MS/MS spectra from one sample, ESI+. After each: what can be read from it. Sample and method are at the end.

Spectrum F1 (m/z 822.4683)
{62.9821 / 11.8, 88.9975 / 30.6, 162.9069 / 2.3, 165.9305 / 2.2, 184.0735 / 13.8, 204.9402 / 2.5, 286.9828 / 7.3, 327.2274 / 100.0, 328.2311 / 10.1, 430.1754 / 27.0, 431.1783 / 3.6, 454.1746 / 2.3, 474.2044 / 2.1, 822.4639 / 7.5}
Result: No annotation. RT 7.9 min.

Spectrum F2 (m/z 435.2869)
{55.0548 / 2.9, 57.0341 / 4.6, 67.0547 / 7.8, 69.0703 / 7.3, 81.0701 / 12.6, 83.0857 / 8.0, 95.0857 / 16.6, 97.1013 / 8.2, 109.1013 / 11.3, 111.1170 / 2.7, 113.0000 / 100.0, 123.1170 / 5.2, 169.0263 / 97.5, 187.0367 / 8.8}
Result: Assigned ions: 169.0263 C4H10O5P+, 113.0000 CH6O4P+, 95.0857 C7H11+. C22H44O6P+; most likely C22H43O6P as [M+H]+. No structure assigned. RT 7.9 min.
Candidates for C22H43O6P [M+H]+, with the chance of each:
  15% CCCCCCCCC=CCCCCCCC=COCC(O)COP(=O)(O)OC (in silico)
  85% something else

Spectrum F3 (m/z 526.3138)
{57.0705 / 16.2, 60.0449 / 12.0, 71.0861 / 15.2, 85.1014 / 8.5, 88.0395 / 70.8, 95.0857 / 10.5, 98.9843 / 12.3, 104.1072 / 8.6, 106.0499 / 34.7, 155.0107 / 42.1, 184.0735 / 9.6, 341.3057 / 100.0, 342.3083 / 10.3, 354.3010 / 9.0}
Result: Main product ions: 341.3057 C21H41O3+, 155.0107 C3H8O5P+, 88.0395 C3H6NO2+. Lipid LPS 18:0 (C24H48NO9P, [M+H]+); chains and positions are not fixed. RT 7.9 min.

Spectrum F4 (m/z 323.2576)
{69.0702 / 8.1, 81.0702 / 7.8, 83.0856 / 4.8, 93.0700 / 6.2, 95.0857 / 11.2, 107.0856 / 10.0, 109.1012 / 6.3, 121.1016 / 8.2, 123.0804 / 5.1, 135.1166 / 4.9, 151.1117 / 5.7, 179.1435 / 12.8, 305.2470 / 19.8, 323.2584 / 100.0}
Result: Fragment formulas: 305.2470 C20H33O2+, 179.1435 C12H19O+. C20H35O3+; most likely C20H34O3 as [M+H]+. No structure assigned. Likely class: Hydroxy acids and derivatives. RT 8.0 min.
Candidates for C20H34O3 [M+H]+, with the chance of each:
  19% CCCc1oc(CCCCCCCCCCC(=O)O)c(C)c1C
  10% CCCCCc1oc(CCCCCCCCC(=O)O)c(C)c1C
  71% something else

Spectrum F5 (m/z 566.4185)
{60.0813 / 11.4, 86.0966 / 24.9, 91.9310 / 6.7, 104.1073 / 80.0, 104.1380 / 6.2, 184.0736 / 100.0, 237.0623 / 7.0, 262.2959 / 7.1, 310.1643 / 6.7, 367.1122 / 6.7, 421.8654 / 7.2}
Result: Fragments: 184.0736 C5H15NO4P+, 104.1073 C5H14NO+, 86.0966 C5H12N+, 60.0813 C3H10N+. LPC 21:0, C29H60NO7P, [M+H]+; lysophosphatidylcholine by its class-specific fragments. Branching and the place of the chain on the backbone are not determined. RT 8.0 min.

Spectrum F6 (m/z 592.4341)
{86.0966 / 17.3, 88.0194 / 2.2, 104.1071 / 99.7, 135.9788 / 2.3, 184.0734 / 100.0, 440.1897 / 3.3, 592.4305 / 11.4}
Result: Assigned ions: 184.0734 C5H15NO4P+, 104.1071 C5H14NO+, 86.0966 C5H12N+. [M+H]+ of LPC 23:1, C31H62NO7P (rule-based lipid annotation). Double-bond position and branching are not determined. RT 8.0 min.

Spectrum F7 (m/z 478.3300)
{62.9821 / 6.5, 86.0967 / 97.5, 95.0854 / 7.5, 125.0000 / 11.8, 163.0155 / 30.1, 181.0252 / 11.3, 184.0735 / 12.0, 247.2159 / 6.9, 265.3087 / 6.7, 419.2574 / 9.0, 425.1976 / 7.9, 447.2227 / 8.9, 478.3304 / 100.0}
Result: Lipid LPC 16:0 (C24H50NO7P, [M+H-H2O]+); chains and positions are not fixed. RT 8.1 min.

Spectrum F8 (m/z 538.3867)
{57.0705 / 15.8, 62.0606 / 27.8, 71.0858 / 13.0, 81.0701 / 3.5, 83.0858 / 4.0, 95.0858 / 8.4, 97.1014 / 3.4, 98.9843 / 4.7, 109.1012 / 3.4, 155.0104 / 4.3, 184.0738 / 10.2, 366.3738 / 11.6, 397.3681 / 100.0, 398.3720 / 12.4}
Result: Peaks explained: 397.3681 C25H49O3+, 62.0606 C2H8NO+, 57.0705 C4H9+. Ion formula C27H57NO7P+; adduct and structure open. Likely class: Glycerophospholipids. RT 8.2 min.

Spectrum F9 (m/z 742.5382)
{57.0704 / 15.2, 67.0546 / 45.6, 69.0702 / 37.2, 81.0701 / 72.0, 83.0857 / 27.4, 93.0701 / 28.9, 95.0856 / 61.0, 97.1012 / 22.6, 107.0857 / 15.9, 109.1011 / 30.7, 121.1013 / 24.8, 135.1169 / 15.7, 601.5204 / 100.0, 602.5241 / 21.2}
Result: Fragments: 601.5204 C39H69O4+, 81.0701 C6H9+. Ion formula C41H77NO8P+; adduct and structure open. Likely class: Glycerophospholipids. RT 8.2 min.

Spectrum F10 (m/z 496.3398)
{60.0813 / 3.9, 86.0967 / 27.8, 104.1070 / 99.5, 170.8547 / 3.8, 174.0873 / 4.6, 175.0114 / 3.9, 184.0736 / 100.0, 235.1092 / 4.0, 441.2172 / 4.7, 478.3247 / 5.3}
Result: LPC 16:0, C24H50NO7P, [M+H]+; lysophosphatidylcholine by its class-specific fragments. RT 8.2 min.

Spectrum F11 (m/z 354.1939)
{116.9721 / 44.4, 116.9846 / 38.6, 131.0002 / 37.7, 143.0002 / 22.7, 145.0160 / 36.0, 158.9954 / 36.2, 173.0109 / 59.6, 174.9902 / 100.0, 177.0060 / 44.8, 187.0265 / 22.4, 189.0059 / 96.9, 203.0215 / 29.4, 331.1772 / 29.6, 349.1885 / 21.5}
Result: No confident match or formula. RT 8.3 min.

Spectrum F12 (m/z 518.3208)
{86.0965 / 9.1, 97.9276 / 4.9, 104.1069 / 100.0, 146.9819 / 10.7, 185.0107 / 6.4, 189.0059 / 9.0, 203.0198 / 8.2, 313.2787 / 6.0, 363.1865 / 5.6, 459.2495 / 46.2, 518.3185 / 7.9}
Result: The precursor loses C3H9N (trimethylamine) to 459.2495. Marker ions: 104.1069 choline. C24H50NO7P, seen as [M+Na]+: LPC 16:0. (lysophosphatidylcholine). RT 8.4 min.

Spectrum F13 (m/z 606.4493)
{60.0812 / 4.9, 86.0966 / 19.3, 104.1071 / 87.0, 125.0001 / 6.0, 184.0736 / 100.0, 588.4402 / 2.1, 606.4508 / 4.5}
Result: [M+H]+ of LPC 24:1, C32H64NO7P (rule-based lipid annotation). RT 8.4 min.

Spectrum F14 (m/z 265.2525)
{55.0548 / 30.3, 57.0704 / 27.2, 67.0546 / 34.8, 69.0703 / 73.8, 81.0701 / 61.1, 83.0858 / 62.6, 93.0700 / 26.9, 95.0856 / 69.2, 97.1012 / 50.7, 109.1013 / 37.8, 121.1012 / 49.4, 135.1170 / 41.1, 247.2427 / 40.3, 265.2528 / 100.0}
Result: Peaks explained: 95.0856 C7H11+, 83.0858 C6H11+, 81.0701 C6H9+, 69.0703 C5H9+. [M+H-H2O]+ of FA 18:1, C18H34O2; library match, given at the level the spectrum supports. (fatty acid). RT 8.4 min.

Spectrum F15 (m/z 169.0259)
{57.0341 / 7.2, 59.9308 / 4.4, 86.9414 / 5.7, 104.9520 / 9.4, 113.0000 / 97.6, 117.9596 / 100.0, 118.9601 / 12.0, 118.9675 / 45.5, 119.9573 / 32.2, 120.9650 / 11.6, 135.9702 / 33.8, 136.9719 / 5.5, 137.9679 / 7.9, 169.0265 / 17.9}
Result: Unknown. RT 8.4 min.

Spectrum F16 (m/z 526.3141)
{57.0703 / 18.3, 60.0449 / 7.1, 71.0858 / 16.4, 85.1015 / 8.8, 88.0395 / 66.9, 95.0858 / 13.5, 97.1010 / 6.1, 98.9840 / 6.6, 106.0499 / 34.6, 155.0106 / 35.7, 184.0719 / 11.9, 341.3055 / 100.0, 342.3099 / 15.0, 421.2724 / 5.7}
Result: Fragment formulas: 341.3055 C21H41O3+, 155.0106 C3H8O5P+, 106.0499 C3H8NO3+, 88.0395 C3H6NO2+, 71.0858 C5H11+, 57.0703 C4H9+. Lipid LPS 18:0 (C24H48NO9P, [M+H]+); chains and positions are not fixed. RT 8.5 min.

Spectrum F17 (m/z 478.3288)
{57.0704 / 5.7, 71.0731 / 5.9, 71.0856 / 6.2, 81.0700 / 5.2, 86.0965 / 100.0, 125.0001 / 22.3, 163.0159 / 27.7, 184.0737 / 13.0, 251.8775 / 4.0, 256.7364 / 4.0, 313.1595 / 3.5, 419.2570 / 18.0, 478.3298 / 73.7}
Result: Fragments: 163.0159 C5H8O4P+, 125.0001 C2H6O4P+, 86.0965 C5H12N+. Lipid LPC 16:0 (C24H50NO7P, [M+H-H2O]+); chains and positions are not fixed. RT 8.7 min.

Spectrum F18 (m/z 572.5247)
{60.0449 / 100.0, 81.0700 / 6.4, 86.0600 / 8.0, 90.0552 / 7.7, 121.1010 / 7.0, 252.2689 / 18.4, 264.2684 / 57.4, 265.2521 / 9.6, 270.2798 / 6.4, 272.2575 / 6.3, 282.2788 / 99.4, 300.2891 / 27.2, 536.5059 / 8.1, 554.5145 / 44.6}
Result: Fragments: 282.2788 C18H36NO+, 264.2684 C18H34N+, 60.0449 C2H6NO+. Ion formula C34H70NO5+; adduct and structure open. Likely class: Sphingolipids. RT 8.7 min.

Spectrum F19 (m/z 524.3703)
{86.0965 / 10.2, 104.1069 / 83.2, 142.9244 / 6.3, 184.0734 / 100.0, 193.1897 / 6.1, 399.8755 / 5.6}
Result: Fragment formulas: 184.0734 C5H15NO4P+, 104.1069 C5H14NO+, 86.0965 C5H12N+. Fragments are those of a lysophosphatidylcholine. Mass fits LPC 18:0, C26H54NO7P, as [M+H]+. RT 8.7 min.

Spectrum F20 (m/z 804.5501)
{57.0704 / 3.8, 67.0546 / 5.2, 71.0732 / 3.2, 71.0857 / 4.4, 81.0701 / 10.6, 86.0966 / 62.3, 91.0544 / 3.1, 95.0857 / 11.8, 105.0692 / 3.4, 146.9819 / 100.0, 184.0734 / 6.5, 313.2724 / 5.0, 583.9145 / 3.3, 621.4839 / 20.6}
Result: C44H80NNaO8P+; most likely C44H80NO8P as [M+Na]+. No structure assigned. Likely class: Glycerophospholipids. RT 8.8 min.

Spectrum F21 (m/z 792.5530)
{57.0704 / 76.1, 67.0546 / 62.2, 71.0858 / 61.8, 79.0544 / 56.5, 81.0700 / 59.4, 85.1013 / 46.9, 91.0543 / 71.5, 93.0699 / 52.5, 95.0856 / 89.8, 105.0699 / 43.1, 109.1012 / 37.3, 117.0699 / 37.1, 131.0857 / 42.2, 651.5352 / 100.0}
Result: Assigned ions: 95.0856 C7H11+, 91.0543 C7H7+, 81.0700 C6H9+, 71.0858 C5H11+, 67.0546 C5H7+, 57.0704 C4H9+. Ion formula C45H79NO8P+; adduct and structure open. Likely class: Glycerophospholipids. RT 8.8 min.

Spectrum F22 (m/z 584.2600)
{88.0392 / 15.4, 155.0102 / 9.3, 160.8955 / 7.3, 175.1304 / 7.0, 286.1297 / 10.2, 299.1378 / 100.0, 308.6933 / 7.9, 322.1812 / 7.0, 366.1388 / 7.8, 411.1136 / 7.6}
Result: Unknown. RT 8.9 min.

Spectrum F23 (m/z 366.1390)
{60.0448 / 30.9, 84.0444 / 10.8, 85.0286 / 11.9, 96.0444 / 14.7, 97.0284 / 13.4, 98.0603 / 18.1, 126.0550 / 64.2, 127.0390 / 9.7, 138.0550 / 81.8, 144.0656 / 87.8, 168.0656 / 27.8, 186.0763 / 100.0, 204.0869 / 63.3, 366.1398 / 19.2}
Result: Main product ions: 186.0763 C8H12NO4+, 144.0656 C6H10NO3+, 138.0550 C7H8NO2+, 126.0550 C6H8NO2+. Ion formula C14H24NO10+; adduct and structure open. Likely class: Organooxygen compounds. RT 8.9 min.

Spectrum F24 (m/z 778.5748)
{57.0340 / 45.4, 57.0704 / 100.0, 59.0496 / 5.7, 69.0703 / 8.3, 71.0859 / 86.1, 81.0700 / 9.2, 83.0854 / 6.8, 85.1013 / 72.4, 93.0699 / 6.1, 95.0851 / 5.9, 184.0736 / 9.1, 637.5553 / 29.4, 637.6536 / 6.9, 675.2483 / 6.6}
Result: Peaks explained: 71.0859 C5H11+, 57.0704 C4H9+. Ion formula C45H81NO7P+; adduct and structure open. Likely class: Glycerophospholipids. RT 8.9 min.

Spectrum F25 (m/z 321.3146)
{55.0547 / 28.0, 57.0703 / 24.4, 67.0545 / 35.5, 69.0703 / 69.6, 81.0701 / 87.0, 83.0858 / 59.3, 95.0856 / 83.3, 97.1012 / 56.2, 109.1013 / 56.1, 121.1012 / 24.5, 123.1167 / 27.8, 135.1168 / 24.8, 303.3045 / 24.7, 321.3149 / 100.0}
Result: Assigned ions: 95.0856 C7H11+, 83.0858 C6H11+, 81.0701 C6H9+, 69.0703 C5H9+. Ion formula C22H41O+; adduct and structure open. Likely class: Fatty Acyls. RT 9.0 min.

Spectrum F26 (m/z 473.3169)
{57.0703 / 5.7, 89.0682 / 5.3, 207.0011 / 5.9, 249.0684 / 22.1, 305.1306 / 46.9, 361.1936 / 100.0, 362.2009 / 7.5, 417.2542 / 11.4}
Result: Peaks explained: 417.2542 C25H38O3P+, 361.1936 C21H30O3P+, 305.1306 C17H22O3P+, 249.0684 C13H14O3P+. C29H46O3P+; most likely C29H45O3P as [M+H]+. No structure assigned. Likely class: Benzene and substituted derivatives. RT 9.1 min.
Candidates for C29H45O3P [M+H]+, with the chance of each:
  25% CC(C)(C)c1ccc(OP(C)(=O)Oc2ccc(C(C)(C)C)cc2C(C)(C)C)c(C(C)(C)C)c1
  14% bis(2,4-ditert-butylphenyl) methyl phosphite, COP(Oc1ccc(C(C)(C)C)cc1C(C)(C)C)Oc1ccc(C(C)(C)C)cc1C(C)(C)C
  11% Cc1cc(C(C)(C)C)c(OP(O)Oc2ccc(C(C)(C)C)cc2C(C)(C)C)c(C(C)(C)C)c1
  50% something else

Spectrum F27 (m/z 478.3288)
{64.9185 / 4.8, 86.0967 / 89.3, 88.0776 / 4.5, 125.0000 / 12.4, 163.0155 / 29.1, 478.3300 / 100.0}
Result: Assigned ions: 163.0155 C5H8O4P+, 125.0000 C2H6O4P+, 86.0967 C5H12N+. Ion formula C24H49NO6P+; adduct and structure open. Likely class: Glycerophospholipids. RT 9.2 min.

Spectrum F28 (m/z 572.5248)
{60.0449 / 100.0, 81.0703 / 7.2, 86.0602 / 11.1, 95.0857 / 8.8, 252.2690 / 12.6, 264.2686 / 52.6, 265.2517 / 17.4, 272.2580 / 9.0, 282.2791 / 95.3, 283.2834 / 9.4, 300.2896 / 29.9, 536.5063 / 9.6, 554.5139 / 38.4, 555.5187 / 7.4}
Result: Fragments: 554.5139 C34H68NO4+, 300.2896 C18H38NO2+, 282.2791 C18H36NO+, 265.2517 C18H33O+, 264.2686 C18H34N+, 60.0449 C2H6NO+. Ion formula C34H70NO5+; adduct and structure open. Likely class: Sphingolipids. RT 9.2 min.

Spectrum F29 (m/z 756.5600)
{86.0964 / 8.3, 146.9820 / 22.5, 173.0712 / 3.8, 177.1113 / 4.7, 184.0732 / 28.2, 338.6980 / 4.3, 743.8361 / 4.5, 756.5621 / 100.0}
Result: Not annotated. RT 9.2 min.

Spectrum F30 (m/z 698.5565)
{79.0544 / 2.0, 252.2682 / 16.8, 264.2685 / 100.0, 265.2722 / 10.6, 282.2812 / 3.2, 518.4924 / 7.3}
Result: Fragments: 518.4924 C34H64NO2+, 264.2685 C18H34N+, 252.2682 C17H34N+. Head-group and chain ions give hexosylceramide: HexCer 18:1;O2/16:1, C40H75NO8, [M+H]+. RT 9.5 min.

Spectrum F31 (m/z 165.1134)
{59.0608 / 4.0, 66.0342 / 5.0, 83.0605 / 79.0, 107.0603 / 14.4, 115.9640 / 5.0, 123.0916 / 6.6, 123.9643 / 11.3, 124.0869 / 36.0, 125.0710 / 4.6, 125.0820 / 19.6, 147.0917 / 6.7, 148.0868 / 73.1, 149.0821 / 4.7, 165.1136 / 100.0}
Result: Assigned ions: 148.0868 C8H10N3+, 83.0605 C4H7N2+. Ion formula C8H13N4+; adduct and structure open. RT 11.8 min.

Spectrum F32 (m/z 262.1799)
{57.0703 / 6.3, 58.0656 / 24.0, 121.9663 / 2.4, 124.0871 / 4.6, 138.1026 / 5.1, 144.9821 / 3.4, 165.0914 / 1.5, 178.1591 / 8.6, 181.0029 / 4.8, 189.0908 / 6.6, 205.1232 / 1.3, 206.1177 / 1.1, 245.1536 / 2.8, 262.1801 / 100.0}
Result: Peaks explained: 189.0908 C12H13O2+, 178.1591 C12H20N+, 58.0656 C3H8N+, 57.0703 C4H9+. Ion formula C16H24NO2+; adduct and structure open. RT 11.8 min.

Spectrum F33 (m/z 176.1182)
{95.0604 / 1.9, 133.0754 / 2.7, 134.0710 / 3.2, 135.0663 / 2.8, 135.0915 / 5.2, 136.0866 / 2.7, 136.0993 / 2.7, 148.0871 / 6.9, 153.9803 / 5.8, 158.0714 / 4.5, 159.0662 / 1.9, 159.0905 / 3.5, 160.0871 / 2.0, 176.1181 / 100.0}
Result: Main product ions: 148.0871 C8H10N3+, 136.0866 C7H10N3+, 135.0915 C8H11N2+, 134.0710 C7H8N3+. Ion formula C10H14N3+; adduct and structure open. RT 11.8 min.

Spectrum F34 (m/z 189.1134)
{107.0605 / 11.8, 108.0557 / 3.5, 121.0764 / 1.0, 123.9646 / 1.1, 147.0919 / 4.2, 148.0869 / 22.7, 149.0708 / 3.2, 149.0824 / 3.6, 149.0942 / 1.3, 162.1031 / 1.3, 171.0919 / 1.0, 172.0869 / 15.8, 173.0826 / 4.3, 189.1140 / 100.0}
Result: Fragments: 173.0826 C9H9N4+, 172.0869 C10H10N3+, 149.0824 C7H9N4+, 148.0869 C8H10N3+, 147.0919 C9H11N2+, 107.0605 C6H7N2+. Ion formula C10H13N4+; adduct and structure open. RT 11.8 min.

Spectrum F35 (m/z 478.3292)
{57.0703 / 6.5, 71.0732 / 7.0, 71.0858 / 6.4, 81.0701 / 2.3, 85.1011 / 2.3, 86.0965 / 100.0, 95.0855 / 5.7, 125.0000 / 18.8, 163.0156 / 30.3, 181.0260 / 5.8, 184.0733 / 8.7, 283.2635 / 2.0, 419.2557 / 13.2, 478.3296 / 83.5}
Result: Fragments: 163.0156 C5H8O4P+, 86.0965 C5H12N+. Lipid LPC 16:0 (C24H50NO7P, [M+H-H2O]+); chains and positions are not fixed. RT 11.8 min.

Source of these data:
Source: Mus musculus
MS platform: Q Exactive
This injection: method: reverse phase C18, positive ESI, Q Exactive; extract: methanol-water (1:1); material: colon
Study: ABX 3D Mouse Plates 1-16
Tags: 3DMouse
Repository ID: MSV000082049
